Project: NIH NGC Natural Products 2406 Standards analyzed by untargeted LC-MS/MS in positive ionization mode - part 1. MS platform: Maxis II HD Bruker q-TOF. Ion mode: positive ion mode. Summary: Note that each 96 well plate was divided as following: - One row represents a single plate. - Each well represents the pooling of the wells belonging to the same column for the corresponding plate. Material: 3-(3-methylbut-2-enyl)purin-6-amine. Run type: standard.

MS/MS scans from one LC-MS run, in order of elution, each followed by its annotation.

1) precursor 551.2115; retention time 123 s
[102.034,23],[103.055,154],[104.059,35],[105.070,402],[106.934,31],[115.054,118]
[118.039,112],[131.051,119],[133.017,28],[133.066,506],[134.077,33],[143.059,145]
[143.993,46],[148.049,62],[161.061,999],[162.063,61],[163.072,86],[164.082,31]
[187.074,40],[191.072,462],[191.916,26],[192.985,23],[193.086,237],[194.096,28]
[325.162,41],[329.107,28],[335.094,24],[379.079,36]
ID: The ion is C27H35O12+. (p = 1.00).
Peak assignments: 103.055 C8H7+ | 105.070 C8H9+ | 115.054 C9H7+ | 131.051 C9H7O+ | 133.066 C9H9O+ | 161.061 C10H9O2+ | 187.074 C12H11O2+ | 191.072 C11H11O3+ | 193.086 C11H13O3+

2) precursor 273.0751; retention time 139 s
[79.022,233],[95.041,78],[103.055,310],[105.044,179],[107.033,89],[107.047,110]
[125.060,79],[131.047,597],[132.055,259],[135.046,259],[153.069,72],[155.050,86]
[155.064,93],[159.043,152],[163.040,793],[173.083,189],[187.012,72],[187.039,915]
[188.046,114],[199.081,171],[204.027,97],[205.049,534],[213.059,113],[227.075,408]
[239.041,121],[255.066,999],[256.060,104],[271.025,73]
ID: The ion is C15H13O5+. Class: Benzofurans. (p = 1.00).
Peak assignments: 103.055 C8H7+ loss of C7H6O5 | 107.033 C3H7O4+ loss of C12H6O | 107.047 C7H7O+ loss of C8H6O4 | 125.060 C7H9O2+ loss of C8H4O3 | 131.047 C9H7O+ loss of C6H6O4 | 153.069 C12H9+ loss of C3H4O5 | 155.050 C11H7O+ loss of C4H6O4 | 159.043 C10H7O2+ loss of C5H6O3 | 163.040 C9H7O3+ loss of C6H6O2 | 187.039 C11H7O3+ loss of C4H6O2 | 205.049 C11H9O4+ loss of C4H4O | 255.066 C15H11O4+ loss of H2O

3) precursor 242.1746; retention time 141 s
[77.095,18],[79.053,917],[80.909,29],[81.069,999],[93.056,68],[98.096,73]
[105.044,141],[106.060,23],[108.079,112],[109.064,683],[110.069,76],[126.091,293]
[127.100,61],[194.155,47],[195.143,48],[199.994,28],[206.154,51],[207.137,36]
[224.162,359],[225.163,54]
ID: Likely formula C13H23NO3 ([M+H]+, ion C13H24NO3+). Class: Fatty Acyls. (p = 0.94).
Possible structures for C13H23NO3 [M+H]+ (probability): 0.30 CC=CC=C(C)C(=O)NC(CO)C(C)(O)CC | 0.70 something else
Peak assignments: 79.053 C6H7+ loss of C7H17NO3 | 81.069 C6H9+ loss of C7H15NO3 | 93.056 C3H9O3+ loss of C10H15N | 98.096 C6H12N+ loss of C7H12O3 | 108.079 C7H10N+ loss of C6H14O3 | 109.064 C7H9O+ loss of C6H15NO2 | 126.091 C7H12NO+ loss of C6H12O2 | 194.155 C12H20NO+ loss of CH4O2 | 206.154 C13H20NO+ loss of 2 H2O | 224.162 C13H22NO2+ loss of H2O

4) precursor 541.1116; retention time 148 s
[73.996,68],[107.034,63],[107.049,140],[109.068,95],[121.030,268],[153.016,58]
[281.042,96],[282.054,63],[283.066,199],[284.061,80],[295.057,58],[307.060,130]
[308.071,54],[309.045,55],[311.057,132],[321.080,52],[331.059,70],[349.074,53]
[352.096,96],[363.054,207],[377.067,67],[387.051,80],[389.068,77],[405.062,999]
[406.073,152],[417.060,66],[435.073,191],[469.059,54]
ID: The ion is C30H21O10+. (p = 0.97).
Possible structures for C30H22O11 [M+H-H2O]+ (probability): 0.30 O=C1c2c(O)cc(O)cc2OC12c1c(cc(O)c3c1OC(c1ccc(O)cc1)C(O)C3)OC2(O)c1ccc(O)cc1 | 0.04 O=C1c2c(O)cc(O)cc2OC12c1cc3c(c(O)c1OC2(O)c1ccc(O)cc1)CC(O)C(c1ccc(O)cc1)O3 | 0.04 O=C1c2c(O)cc(O)cc2OC2(c3ccc(O)cc3)Oc3cc(O)c4c(c3C12O)OC(c1ccc(O)cc1)C(O)C4 | 0.62 something else
Peak assignments: 107.034 C3H7O4+ | 107.049 C7H7O+ | 121.030 C7H5O2+ | 281.042 C16H9O5+ | 307.060 C18H11O5+ | 311.057 C17H11O6+ | 331.059 C20H11O5+ | 349.074 C20H13O6+ loss of C10H8O4 | 377.067 C21H13O7+ loss of C9H8O3 | 389.068 C22H13O7+ loss of C8H8O3 | 405.062 C22H13O8+ loss of C8H8O2 | 417.060 C23H13O8+ loss of C7H8O2 | 435.073 C23H15O9+ loss of C7H6O

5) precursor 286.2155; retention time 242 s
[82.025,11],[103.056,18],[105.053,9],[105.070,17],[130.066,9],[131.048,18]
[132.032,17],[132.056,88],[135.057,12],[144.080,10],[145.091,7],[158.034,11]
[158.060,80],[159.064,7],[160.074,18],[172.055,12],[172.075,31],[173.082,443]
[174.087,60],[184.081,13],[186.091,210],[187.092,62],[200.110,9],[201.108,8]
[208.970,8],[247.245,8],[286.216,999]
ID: Likely formula C19H27NO ([M+H]+, ion C19H28NO+). Class: Quinolines and derivatives. (p = 0.99).
Possible structures for C19H27NO [M+H]+ (probability): 0.30 1-Methyl-2-nonylquinolin-4(1H)-one, CCCCCCCCCc1cc(=O)c2ccccc2n1C | 0.04 1,3-dimethyl-2-octylquinolin-4-one, CCCCCCCCc1c(C)c(=O)c2ccccc2n1C | 0.66 something else
Peak assignments: 131.048 C9H7O+ loss of C10H21N | 158.060 C10H8NO+ loss of C9H20 | 160.074 C10H10NO+ loss of C9H18 | 172.075 C11H10NO+ loss of C8H18 | 186.091 C12H12NO+ loss of C7H16 | 286.216 C19H28NO+ precursor
